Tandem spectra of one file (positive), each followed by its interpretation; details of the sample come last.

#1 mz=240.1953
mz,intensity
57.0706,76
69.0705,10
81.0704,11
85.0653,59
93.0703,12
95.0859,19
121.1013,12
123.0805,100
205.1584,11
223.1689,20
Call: Likely formula C14H22O2 ([M+NH4]+, ion C14H26NO2+). (p = 0.98). Eluted at 297 s.
Peaks:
- m/z 57.0706 C4H9+ (loss of C10H17NO2)
- m/z 69.0705 C5H9+ (loss of C9H17NO2)
- m/z 81.0704 C6H9+ (loss of C8H17NO2)
- m/z 85.0653 C5H9O+ (loss of C9H17NO)
- m/z 93.0703 C7H9+ (loss of C7H17NO2)
- m/z 95.0859 C7H11+ (loss of C7H15NO2)
- m/z 121.1013 C9H13+ (loss of C5H13NO2)
- m/z 123.0805 C8H11O+ (loss of C6H15NO)
- m/z 205.1584 C14H21O+ (loss of H2O + NH3)
- m/z 223.1689 C14H23O2+ (loss of NH3)

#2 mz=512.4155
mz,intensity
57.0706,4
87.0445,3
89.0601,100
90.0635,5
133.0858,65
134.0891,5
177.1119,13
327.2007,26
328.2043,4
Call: Likely formula C26H54O8 ([M+NH4]+, ion C26H58NO8+). Class: Organooxygen compounds. (p = 0.96). Eluted at 349 s.
Ranked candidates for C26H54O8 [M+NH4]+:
- 0.30 Dodecylheptaglycol, CCCCCCCCCCCCOCCOCCOCCOCCOCCOCCOCCO
- 0.05 CCCCCCCCCCC(C)OCCOCCOCCOCCOCCOCCOCCO (in silico)
- 0.65 other
Peaks:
- m/z 89.0601 C4H9O2+
- m/z 133.0858 C6H13O3+
- m/z 177.1119 C8H17O4+
- m/z 327.2007 C14H31O8+ (loss of C12H27N)

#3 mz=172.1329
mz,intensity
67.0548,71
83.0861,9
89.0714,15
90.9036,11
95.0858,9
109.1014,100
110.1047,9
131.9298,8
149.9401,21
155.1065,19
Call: Likely formula C9H14O2 ([M+NH4]+, ion C9H18NO2+). (p = 0.93). Eluted at 361 s.
Peaks:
- m/z 67.0548 C5H7+ (loss of C4H11NO2)
- m/z 83.0861 C6H11+ (loss of C3H7NO2)
- m/z 95.0858 C7H11+ (loss of C2H7NO2)
- m/z 109.1014 C8H13+ (loss of CH5NO2)
- m/z 155.1065 C9H15O2+ (loss of NH3)

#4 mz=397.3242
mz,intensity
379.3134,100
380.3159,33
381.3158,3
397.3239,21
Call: Unknown. Eluted at 303 s.

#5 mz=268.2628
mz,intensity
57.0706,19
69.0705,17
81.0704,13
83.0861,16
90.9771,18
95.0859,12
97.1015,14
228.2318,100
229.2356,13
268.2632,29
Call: Composition C17H34NO+; not identified further. (p = 0.99). Eluted at 364 s.
Peaks:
- m/z 57.0706 C4H9+
- m/z 69.0705 C5H9+ (loss of C12H25NO)
- m/z 81.0704 C6H9+ (loss of C11H25NO)
- m/z 83.0861 C6H11+ (loss of C11H23NO)
- m/z 95.0859 C7H11+ (loss of C10H23NO)
- m/z 97.1015 C7H13+ (loss of C10H21NO)
- m/z 228.2318 C14H30NO+ (loss of C3H4)
- m/z 268.2632 precursor

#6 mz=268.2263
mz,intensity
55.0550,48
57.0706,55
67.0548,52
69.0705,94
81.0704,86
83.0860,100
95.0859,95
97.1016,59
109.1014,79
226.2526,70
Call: Composition C16H30NO2+; not identified further. (p = 0.99). Eluted at 284 s.
Peaks:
- m/z 55.0550 C4H7+
- m/z 57.0706 C4H9+
- m/z 67.0548 C5H7+
- m/z 69.0705 C5H9+ (loss of C11H21NO2)
- m/z 81.0704 C6H9+ (loss of C10H21NO2)
- m/z 83.0860 C6H11+ (loss of C10H19NO2)
- m/z 95.0859 C7H11+ (loss of C9H19NO2)
- m/z 97.1016 C7H13+ (loss of C9H17NO2)
- m/z 109.1014 C8H13+ (loss of C8H17NO2)

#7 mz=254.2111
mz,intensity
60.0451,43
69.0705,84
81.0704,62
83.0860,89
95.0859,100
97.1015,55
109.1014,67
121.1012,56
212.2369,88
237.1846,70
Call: Composition C15H28NO2+; not identified further. (p = 0.99). Eluted at 273 s.
Peaks:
- m/z 69.0705 C5H9+ (loss of C10H19NO2)
- m/z 81.0704 C6H9+ (loss of C9H19NO2)
- m/z 83.0860 C6H11+ (loss of C9H17NO2)
- m/z 95.0859 C7H11+ (loss of C8H17NO2)
- m/z 97.1015 C7H13+ (loss of C8H15NO2)
- m/z 109.1014 C8H13+ (loss of C7H15NO2)
- m/z 121.1012 C9H13+ (loss of C6H15NO2)
- m/z 237.1846 C15H25O2+ (loss of NH3)

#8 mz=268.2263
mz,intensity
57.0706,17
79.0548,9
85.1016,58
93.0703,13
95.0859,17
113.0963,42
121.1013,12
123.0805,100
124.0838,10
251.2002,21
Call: Composition C16H30NO2+; not identified further. (p = 0.99). Eluted at 336 s.
Peaks:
- m/z 57.0706 C4H9+
- m/z 79.0548 C6H7+ (loss of C10H23NO2)
- m/z 85.1016 C6H13+ (loss of C10H17NO2)
- m/z 93.0703 C7H9+ (loss of C9H21NO2)
- m/z 95.0859 C7H11+ (loss of C9H19NO2)
- m/z 113.0963 C7H13O+ (loss of C9H17NO)
- m/z 121.1013 C9H13+ (loss of C7H17NO2)
- m/z 123.0805 C8H11O+ (loss of C8H19NO)
- m/z 251.2002 C16H27O2+ (loss of NH3)

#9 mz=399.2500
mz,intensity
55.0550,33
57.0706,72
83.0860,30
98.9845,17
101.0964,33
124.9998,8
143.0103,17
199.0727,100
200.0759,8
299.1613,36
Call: Tri(butoxyethyl)phosphate, CCCCOCCOP(=O)(OCCOCCCC)OCCOCCCC; C18H39O7P, [M+H]+. No standard was run. Class: Organic phosphoric acids and derivatives. (p = 0.97). Eluted at 333 s.
Ranked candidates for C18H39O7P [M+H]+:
- 0.97 Tri(butoxyethyl)phosphate, CCCCOCCOP(=O)(OCCOCCCC)OCCOCCCC
- 0.03 other
Peaks:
- m/z 55.0550 C4H7+
- m/z 57.0706 C4H9+ from *CCCC
- m/z 83.0860 C6H11+
- m/z 98.9845 H4O4P+
- m/z 101.0964 C6H13O+ from *CCOCCCC
- m/z 124.9998 C2H6O4P+
- m/z 143.0103 C2H8O5P+
- m/z 199.0727 C6H16O5P+
- m/z 299.1613 C12H28O6P+ from *OP(=O)(OCCOCCCC)OCCOCCCC

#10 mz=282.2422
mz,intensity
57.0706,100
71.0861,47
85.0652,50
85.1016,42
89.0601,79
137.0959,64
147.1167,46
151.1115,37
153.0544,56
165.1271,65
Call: Composition C17H32NO2+; not identified further. (p = 0.97). Eluted at 352 s.
Peaks:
- m/z 57.0706 C4H9+
- m/z 71.0861 C5H11+
- m/z 85.0652 C5H9O+ (loss of C12H23NO)
- m/z 85.1016 C6H13+ (loss of C11H19NO2)
- m/z 137.0959 C9H13O+ (loss of C8H19NO)
- m/z 147.1167 C11H15+ (loss of C6H17NO2)
- m/z 151.1115 C10H15O+ (loss of C7H17NO)
- m/z 165.1271 C11H17O+ (loss of C6H15NO)

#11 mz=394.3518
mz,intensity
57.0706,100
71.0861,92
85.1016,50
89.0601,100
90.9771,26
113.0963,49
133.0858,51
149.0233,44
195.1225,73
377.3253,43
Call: Likely formula C21H44O5 ([M+NH4]+, ion C21H48NO5+). Class: Organooxygen compounds. (p = 0.94). Eluted at 359 s.
Ranked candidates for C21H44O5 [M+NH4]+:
- 0.30 2-[2-[2-(2-tridecoxyethoxy)ethoxy]ethoxy]ethanol, CCCCCCCCCCCCCOCCOCCOCCOCCO
- 0.05 2-[2-[2-[2-(11-methyldodecoxy)ethoxy]ethoxy]ethoxy]ethanol, CC(C)CCCCCCCCCCOCCOCCOCCOCCO
- 0.65 other
Peaks:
- m/z 57.0706 C4H9+
- m/z 71.0861 C5H11+
- m/z 85.1016 C6H13+
- m/z 113.0963 C7H13O+
- m/z 195.1225 C8H19O5+ (loss of C13H29N)
- m/z 377.3253 C21H45O5+ (loss of NH3)

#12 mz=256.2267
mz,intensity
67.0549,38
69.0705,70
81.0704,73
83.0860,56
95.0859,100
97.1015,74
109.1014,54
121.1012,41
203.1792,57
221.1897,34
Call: Composition C15H30NO2+; not identified further. (p = 1.00). Eluted at 288 s.
Peaks:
- m/z 67.0549 C5H7+ (loss of C10H23NO2)
- m/z 69.0705 C5H9+ (loss of C10H21NO2)
- m/z 81.0704 C6H9+ (loss of C9H21NO2)
- m/z 83.0860 C6H11+ (loss of C9H19NO2)
- m/z 95.0859 C7H11+ (loss of C8H19NO2)
- m/z 97.1015 C7H13+ (loss of C8H17NO2)
- m/z 109.1014 C8H13+ (loss of C7H17NO2)
- m/z 121.1012 C9H13+ (loss of C6H17NO2)
- m/z 203.1792 C15H23+ (loss of 2 H2O + NH3)
- m/z 221.1897 C15H25O+ (loss of H2O + NH3)

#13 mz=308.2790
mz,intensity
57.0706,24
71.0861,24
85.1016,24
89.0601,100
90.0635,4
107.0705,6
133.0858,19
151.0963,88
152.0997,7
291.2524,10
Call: Likely formula C16H34O4 ([M+NH4]+, ion C16H38NO4+). Class: Organooxygen compounds. (p = 0.98). Eluted at 320 s.
Ranked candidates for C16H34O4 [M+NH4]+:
- 0.49 2-[2-(2-decoxyethoxy)ethoxy]ethanol, CCCCCCCCCCOCCOCCOCCO
- 0.14 2-[2-[2-(8-methylnonoxy)ethoxy]ethoxy]ethanol, CC(C)CCCCCCCOCCOCCOCCO
- 0.06 2-[2-[2-(3-methylnonoxy)ethoxy]ethoxy]ethanol, CCCCCCC(C)CCOCCOCCOCCO
- 0.04 2-[2-[2-(7-methylnonoxy)ethoxy]ethoxy]ethanol, CCC(C)CCCCCCOCCOCCOCCO
- 0.27 other
Peaks:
- m/z 57.0706 C4H9+
- m/z 71.0861 C5H11+
- m/z 85.1016 C6H13+
- m/z 107.0705 C4H11O3+
- m/z 151.0963 C6H15O4+ (loss of C10H23N)
- m/z 291.2524 C16H35O4+ (loss of NH3)

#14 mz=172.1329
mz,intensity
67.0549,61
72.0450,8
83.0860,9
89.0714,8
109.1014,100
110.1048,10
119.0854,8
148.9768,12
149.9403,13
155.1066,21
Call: Likely formula C9H14O2 ([M+NH4]+, ion C9H18NO2+). (p = 0.94). Eluted at 319 s.
Peaks:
- m/z 67.0549 C5H7+ (loss of C4H11NO2)
- m/z 83.0860 C6H11+ (loss of C3H7NO2)
- m/z 109.1014 C8H13+ (loss of CH5NO2)
- m/z 119.0854 C9H11+ (loss of 2 H2O + NH3)
- m/z 155.1066 C9H15O2+ (loss of NH3)

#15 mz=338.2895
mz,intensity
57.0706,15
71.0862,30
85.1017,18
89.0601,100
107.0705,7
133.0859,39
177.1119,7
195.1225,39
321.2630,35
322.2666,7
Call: Likely formula C17H36O5 ([M+NH4]+, ion C17H40NO5+). Class: Organooxygen compounds. (p = 1.00). Eluted at 302 s.
Ranked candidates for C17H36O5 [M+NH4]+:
- 0.29 2-[2-[2-(2-nonoxyethoxy)ethoxy]ethoxy]ethanol, CCCCCCCCCOCCOCCOCCOCCO
- 0.18 2-[2-[2-[2-(7-methyloctoxy)ethoxy]ethoxy]ethoxy]ethanol, CC(C)CCCCCCOCCOCCOCCOCCO
- 0.09 2-[2-[2-[2-(6-methyloctoxy)ethoxy]ethoxy]ethoxy]ethanol, CCC(C)CCCCCOCCOCCOCCOCCO
- 0.44 other
Peaks:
- m/z 57.0706 C4H9+
- m/z 71.0862 C5H11+
- m/z 85.1017 C6H13+
- m/z 107.0705 C4H11O3+
- m/z 195.1225 C8H19O5+ (loss of C9H21N)
- m/z 321.2630 C17H37O5+ (loss of NH3)

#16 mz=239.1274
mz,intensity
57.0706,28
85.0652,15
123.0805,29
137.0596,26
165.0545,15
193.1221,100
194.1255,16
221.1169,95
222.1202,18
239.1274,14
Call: Composition C13H19O4+; not identified further. (p = 1.00). Eluted at 298 s.
Peaks:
- m/z 57.0706 C4H9+ (loss of C9H10O4)
- m/z 85.0652 C5H9O+ (loss of C8H10O3)
- m/z 123.0805 C8H11O+ (loss of C5H8O3)
- m/z 137.0596 C8H9O2+ (loss of C5H10O2)
- m/z 165.0545 C9H9O3+ (loss of C4H10O)
- m/z 193.1221 C12H17O2+ (loss of CH2O2)
- m/z 221.1169 C13H17O3+ (loss of H2O)
- m/z 239.1274 precursor

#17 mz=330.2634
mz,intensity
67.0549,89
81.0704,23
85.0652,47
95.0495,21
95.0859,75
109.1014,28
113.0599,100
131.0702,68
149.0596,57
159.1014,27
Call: Composition C18H36NO4+; not identified further. (p = 1.00). Eluted at 331 s.
Peaks:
- m/z 67.0549 C5H7+
- m/z 81.0704 C6H9+
- m/z 85.0652 C5H9O+
- m/z 95.0495 C6H7O+
- m/z 95.0859 C7H11+
- m/z 109.1014 C8H13+
- m/z 113.0599 C6H9O2+
- m/z 131.0702 C6H11O3+ (loss of C12H25NO)
- m/z 149.0596 C9H9O2+ (loss of C9H27NO2)
- m/z 159.1014 C8H15O3+ (loss of C10H21NO)

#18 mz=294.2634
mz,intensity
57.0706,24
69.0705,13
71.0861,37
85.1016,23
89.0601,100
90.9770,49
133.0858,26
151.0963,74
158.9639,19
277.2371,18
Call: Likely formula C15H32O4 ([M+NH4]+, ion C15H36NO4+). Class: Organooxygen compounds. (p = 0.97). Eluted at 302 s.
Ranked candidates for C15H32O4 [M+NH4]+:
- 0.49 2-[2-(2-nonoxyethoxy)ethoxy]ethanol, CCCCCCCCCOCCOCCOCCO
- 0.04 2-[2-[2-(7-methyloctoxy)ethoxy]ethoxy]ethanol, CC(C)CCCCCCOCCOCCOCCO
- 0.04 2-[2-[2-(6-methyloctoxy)ethoxy]ethoxy]ethanol, CCC(C)CCCCCOCCOCCOCCO
- 0.43 other
Peaks:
- m/z 57.0706 C4H9+
- m/z 69.0705 C5H9+
- m/z 71.0861 C5H11+
- m/z 85.1016 C6H13+
- m/z 151.0963 C6H15O4+ (loss of C9H21N)
- m/z 277.2371 C15H33O4+ (loss of NH3)

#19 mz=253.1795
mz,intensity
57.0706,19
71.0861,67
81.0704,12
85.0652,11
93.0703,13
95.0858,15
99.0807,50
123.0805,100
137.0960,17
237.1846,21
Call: Likely formula C15H24O3 ([M+H]+, ion C15H25O3+). (p = 0.84). Eluted at 316 s.
Peaks:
- m/z 57.0706 C4H9+ (loss of C11H16O3)
- m/z 71.0861 C5H11+ (loss of C10H14O3)
- m/z 81.0704 C6H9+ (loss of C9H16O3)
- m/z 85.0652 C5H9O+ (loss of C10H16O2)
- m/z 93.0703 C7H9+ (loss of C8H16O3)
- m/z 95.0858 C7H11+ (loss of C8H14O3)
- m/z 99.0807 C6H11O+ (loss of C9H14O2)
- m/z 123.0805 C8H11O+ (loss of C7H14O2)
- m/z 137.0960 C9H13O+ (loss of C6H12O2)

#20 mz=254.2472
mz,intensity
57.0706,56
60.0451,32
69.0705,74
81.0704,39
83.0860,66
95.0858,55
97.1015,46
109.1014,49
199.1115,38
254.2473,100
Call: Composition C16H32NO+; not identified further. (p = 1.00). Eluted at 333 s.
Peaks:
- m/z 57.0706 C4H9+ (loss of C12H23NO)
- m/z 60.0451 C2H6NO+ (loss of C14H26)
- m/z 69.0705 C5H9+ (loss of C11H23NO)
- m/z 81.0704 C6H9+ (loss of C10H23NO)
- m/z 83.0860 C6H11+ (loss of C10H21NO)
- m/z 95.0858 C7H11+ (loss of C9H21NO)
- m/z 97.1015 C7H13+ (loss of C9H19NO)
- m/z 109.1014 C8H13+ (loss of C8H19NO)
- m/z 254.2473 precursor

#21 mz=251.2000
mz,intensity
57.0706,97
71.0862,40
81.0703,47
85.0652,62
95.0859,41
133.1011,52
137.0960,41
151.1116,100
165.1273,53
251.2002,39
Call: Composition C16H27O2+; not identified further. (p = 1.00). Eluted at 334 s.
Peaks:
- m/z 57.0706 C4H9+ (loss of C12H18O2)
- m/z 71.0862 C5H11+ (loss of C11H16O2)
- m/z 81.0703 C6H9+ (loss of C10H18O2)
- m/z 85.0652 C5H9O+ (loss of C11H18O)
- m/z 95.0859 C7H11+ (loss of C9H16O2)
- m/z 133.1011 C10H13+ (loss of C6H14O2)
- m/z 137.0960 C9H13O+ (loss of C7H14O)
- m/z 151.1116 C10H15O+ (loss of C6H12O)
- m/z 165.1273 C11H17O+ (loss of C5H10O)
- m/z 251.2002 precursor

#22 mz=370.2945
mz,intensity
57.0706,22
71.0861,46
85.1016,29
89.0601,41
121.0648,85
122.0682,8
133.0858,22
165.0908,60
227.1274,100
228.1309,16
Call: Likely formula C21H36O4 ([M+NH4]+, ion C21H40NO4+). Class: Phenol ethers. (p = 0.98). Eluted at 351 s.
Ranked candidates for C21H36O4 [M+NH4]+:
- 0.30 CCCCCCC(C)(C)c1ccc(OCCOCCOCCO)cc1
- 0.70 other
Peaks:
- m/z 57.0706 C4H9+
- m/z 71.0861 C5H11+
- m/z 85.1016 C6H13+
- m/z 121.0648 C8H9O+
- m/z 165.0908 C10H13O2+
- m/z 227.1274 C12H19O4+ (loss of C9H21N)

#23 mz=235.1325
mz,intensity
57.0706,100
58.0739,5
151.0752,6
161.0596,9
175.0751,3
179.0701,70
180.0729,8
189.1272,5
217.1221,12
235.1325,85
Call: Likely formula C14H18O3 ([M+H]+, ion C14H19O3+). (p = 0.94). Eluted at 275 s.
Ranked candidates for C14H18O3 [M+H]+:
- 0.09 7-tert-butyl-5,8-dihydroxy-3,4-dihydro-2H-naphthalen-1-one, CC(C)(C)c1cc(O)c2c(c1O)C(=O)CCC2
- 0.04 1-(3-acetyl-5-tert-butyl-2-hydroxyphenyl)ethanone, CC(=O)c1cc(C(C)(C)C)cc(C(C)=O)c1O
- 0.04 CC(C)(C)c1cc(C(=O)O)c(O)c2c1CCC2
- 0.83 other
Peaks:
- m/z 57.0706 C4H9+ (loss of C10H10O3)
- m/z 151.0752 C9H11O2+ (loss of C5H8O)
- m/z 161.0596 C10H9O2+ (loss of C4H10O)
- m/z 179.0701 C10H11O3+ (loss of C4H8)
- m/z 189.1272 C13H17O+ (loss of CH2O2)
- m/z 217.1221 C14H17O2+ (loss of H2O)
- m/z 235.1325 precursor

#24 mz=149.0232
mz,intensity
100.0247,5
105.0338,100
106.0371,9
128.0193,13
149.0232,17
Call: Composition C8H5O3+; not identified further. (p = 0.96). Eluted at 299 s.
Peaks:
- m/z 105.0338 C7H5O+ (loss of CO2)
- m/z 149.0232 precursor

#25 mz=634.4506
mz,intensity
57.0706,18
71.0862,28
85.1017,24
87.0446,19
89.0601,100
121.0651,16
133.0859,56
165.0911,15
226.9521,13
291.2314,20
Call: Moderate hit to Nonoxynol-9, CCCCCCCCCc1ccc(OCCOCCOCCOCCOCCOCCOCCOCCOCCO)cc1; C33H60O10 as [M+NH4]+. The formula is firmer than the structure. Eluted at 345 s.
Peaks:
- m/z 57.0706 C4H9+
- m/z 71.0862 C5H11+
- m/z 85.1017 C6H13+
- m/z 87.0446 C4H7O2+
- m/z 89.0601 C4H9O2+
- m/z 121.0651 C8H9O+
- m/z 133.0859 C6H13O3+
- m/z 165.0911 C10H13O2+
- m/z 291.2314 C19H31O2+

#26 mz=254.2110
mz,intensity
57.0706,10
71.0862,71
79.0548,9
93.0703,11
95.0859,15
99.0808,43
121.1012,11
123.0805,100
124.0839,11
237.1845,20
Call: Composition C15H28NO2+; not identified further. (p = 1.00). Eluted at 317 s.
Peaks:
- m/z 57.0706 C4H9+ (loss of C11H19NO2)
- m/z 71.0862 C5H11+ (loss of C10H17NO2)
- m/z 79.0548 C6H7+ (loss of C9H21NO2)
- m/z 93.0703 C7H9+ (loss of C8H19NO2)
- m/z 95.0859 C7H11+ (loss of C8H17NO2)
- m/z 99.0808 C6H11O+ (loss of C9H17NO)
- m/z 121.1012 C9H13+ (loss of C6H15NO2)
- m/z 123.0805 C8H11O+ (loss of C7H17NO)
- m/z 237.1845 C15H25O2+ (loss of NH3)

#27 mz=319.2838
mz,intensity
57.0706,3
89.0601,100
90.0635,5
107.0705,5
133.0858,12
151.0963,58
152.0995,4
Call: Putatively Triethylene Glycol Monododecyl Ether (C18H38O4, [M+H]+): CCCCCCCCCCCCOCCOCCOCCO Branching and double-bond position are not determined by this spectrum. Eluted at 355 s.
Peaks:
- m/z 57.0706 C4H9+
- m/z 107.0705 C4H11O3+
- m/z 151.0963 C6H15O4+ (loss of C12H24)

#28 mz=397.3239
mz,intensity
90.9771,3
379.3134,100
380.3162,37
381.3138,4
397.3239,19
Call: Unassigned. Eluted at 291 s.

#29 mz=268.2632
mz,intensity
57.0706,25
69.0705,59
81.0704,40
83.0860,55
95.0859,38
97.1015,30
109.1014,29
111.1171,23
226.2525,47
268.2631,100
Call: Composition C17H34NO+; not identified further. (p = 0.99). Eluted at 281 s.
Peaks:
- m/z 57.0706 C4H9+
- m/z 69.0705 C5H9+ (loss of C12H25NO)
- m/z 81.0704 C6H9+ (loss of C11H25NO)
- m/z 83.0860 C6H11+ (loss of C11H23NO)
- m/z 95.0859 C7H11+ (loss of C10H23NO)
- m/z 97.1015 C7H13+ (loss of C10H21NO)
- m/z 109.1014 C8H13+ (loss of C9H21NO)
- m/z 111.1171 C8H15+ (loss of C9H19NO)
- m/z 226.2525 C15H32N+ (loss of C2H2O)
- m/z 268.2631 precursor

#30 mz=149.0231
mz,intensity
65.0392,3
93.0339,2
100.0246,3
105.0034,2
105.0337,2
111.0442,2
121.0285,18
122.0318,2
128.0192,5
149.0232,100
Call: Composition C8H5O3+; not identified further. May be an in-source fragment. (p = 1.00). Eluted at 340 s.
Peaks:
- m/z 65.0392 C5H5+ (loss of C3O3)
- m/z 93.0339 C6H5O+ (loss of C2O2)
- m/z 105.0337 C7H5O+ (loss of CO2)
- m/z 121.0285 C7H5O2+ (loss of CO)
- m/z 149.0232 precursor

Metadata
Mass spectrometer: Q Exactive
Sample metadata: run type: blank
Project: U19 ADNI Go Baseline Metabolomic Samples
Tags: plasma
Accession: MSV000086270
